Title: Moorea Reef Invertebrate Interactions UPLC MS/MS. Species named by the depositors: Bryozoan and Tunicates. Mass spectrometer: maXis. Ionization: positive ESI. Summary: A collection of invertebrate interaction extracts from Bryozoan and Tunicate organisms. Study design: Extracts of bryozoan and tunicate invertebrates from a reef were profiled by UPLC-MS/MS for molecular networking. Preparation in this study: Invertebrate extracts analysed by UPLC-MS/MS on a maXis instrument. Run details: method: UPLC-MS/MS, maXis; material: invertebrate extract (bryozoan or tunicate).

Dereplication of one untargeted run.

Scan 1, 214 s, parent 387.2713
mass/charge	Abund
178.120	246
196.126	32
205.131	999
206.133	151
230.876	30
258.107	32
Ion formula C20H36N4NaO2+; adduct and structure open. Confidence 0.98.

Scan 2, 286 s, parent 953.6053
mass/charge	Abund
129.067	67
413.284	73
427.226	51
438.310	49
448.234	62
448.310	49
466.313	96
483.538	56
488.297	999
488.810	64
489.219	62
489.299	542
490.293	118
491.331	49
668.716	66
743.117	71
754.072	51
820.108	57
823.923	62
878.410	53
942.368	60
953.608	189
Ion formula C52H86N2NaO12+; adduct and structure open. Confidence 0.93.

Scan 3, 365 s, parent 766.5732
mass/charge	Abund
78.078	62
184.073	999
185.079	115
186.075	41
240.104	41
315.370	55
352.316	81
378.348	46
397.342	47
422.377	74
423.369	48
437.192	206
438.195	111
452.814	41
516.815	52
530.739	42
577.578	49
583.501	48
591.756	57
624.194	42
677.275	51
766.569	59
Ion formula C44H81NO7P+; adduct and structure open. Likely class: Glycerophospholipids. Confidence 0.98.
